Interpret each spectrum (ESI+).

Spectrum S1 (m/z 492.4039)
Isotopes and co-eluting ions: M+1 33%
above 15% of base peak	102.127
below 15%	85.101 [C6H13+], 149.023 [C8H5O3+]
Annotation?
Best ion formula, uncertain: C30H54NO4+. (p = 0.81). It comes off at 1086 s. CE 30.

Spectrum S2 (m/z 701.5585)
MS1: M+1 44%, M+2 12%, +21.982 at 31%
above 15% of base peak	184.073 [C5H15NO4P+]
below 15%	86.096 [C5H12N+]
Best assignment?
Fragments are those of a sphingomyelin. Mass fits SM 34:2;O2, C39H77N2O6P, as [M+H]+. Only the total of carbons and double bonds is known. It comes off at 1087 s. CE 30.

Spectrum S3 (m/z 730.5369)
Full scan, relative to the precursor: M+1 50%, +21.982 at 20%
above 15% of base peak	184.073 [C5H15NO4P+]
below 15%	86.096 [C5H12N+]
What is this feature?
The ion is C40H77NO8P+. Likely class: Glycerophospholipids. (p = 1.00). It comes off at 1089 s. CE 30.

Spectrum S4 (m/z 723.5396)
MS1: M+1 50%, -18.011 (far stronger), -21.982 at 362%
above 15% of base peak	86.096 [C5H12N+], 146.981 [C2H5NaO4P+], 540.475, 664.465 [C36H68NNaO6P+]
below 15%	77.018, 92.007, 92.012, 131.855, 215.094, 227.235, 354.375, 354.837, 456.844
What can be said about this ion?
Lipid SM 34:2;O2 (C39H77N2O6P, [M+Na]+); chains and positions are not fixed. (p = 0.96). It comes off at 1087 s. CE 30.

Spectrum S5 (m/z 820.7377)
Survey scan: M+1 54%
above 15% of base peak	92.008, 92.014, 104.943, 127.144, 184.073, 307.202, 529.617, 547.470 [C35H63O4+], 549.487 [C35H65O4+], 647.471, 696.001, 697.502, 805.031
Best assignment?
Level 3: TG 48:2 | C51H94O6 | [M+NH4]+. It comes off at 1088 s. CE 30.

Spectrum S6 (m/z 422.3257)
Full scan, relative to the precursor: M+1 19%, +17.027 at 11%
above 15% of base peak	71.085 [C5H11+], 149.023 [C8H5O3+], 167.033 [C8H7O4+]
below 15%	57.070 [C4H9+]
Identity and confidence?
Likely formula C25H40O4 ([M+NH4]+, ion C25H44NO4+). (p = 0.94). It comes off at 1085 s. CE 30.

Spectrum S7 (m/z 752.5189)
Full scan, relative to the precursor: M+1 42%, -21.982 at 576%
above 15% of base peak	86.096 [C5H12N+], 146.982 [C2H5NaO4P+], 569.454
below 15%	67.054 [C5H7+], 69.070 [C5H9+], 81.070 [C6H9+], 92.011 [C3H3NNaO+], 95.085 [C7H11+], 97.101 [C7H13+], 109.101 [C8H13+], 370.164, 439.225, 547.470, 693.440
Which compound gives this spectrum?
The ion is C40H76NNaO8P+. Likely class: Glycerophospholipids. (p = 0.93). It comes off at 1090 s. CE 30.

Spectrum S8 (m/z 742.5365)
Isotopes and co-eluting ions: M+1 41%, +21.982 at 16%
above 15% of base peak	184.073 [C5H15NO4P+]
below 15%	86.096 [C5H12N+], 92.010
Which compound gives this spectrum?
The ion is C41H77NO8P+. Likely class: Glycerophospholipids. (p = 1.00). It comes off at 1087 s. CE 30.

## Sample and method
Organism or sample type: Mus musculus
Instrument: Thermo Q Exactive Orbitrap
This injection: dose: 100 uM; genotype: wild type; strain: 3T3-L1; treatment: odd-chain fatty acid mix (FA 15:0, FA 17:0); time: 96 h; material: differentiated adipocytes (cultured cells)
Title: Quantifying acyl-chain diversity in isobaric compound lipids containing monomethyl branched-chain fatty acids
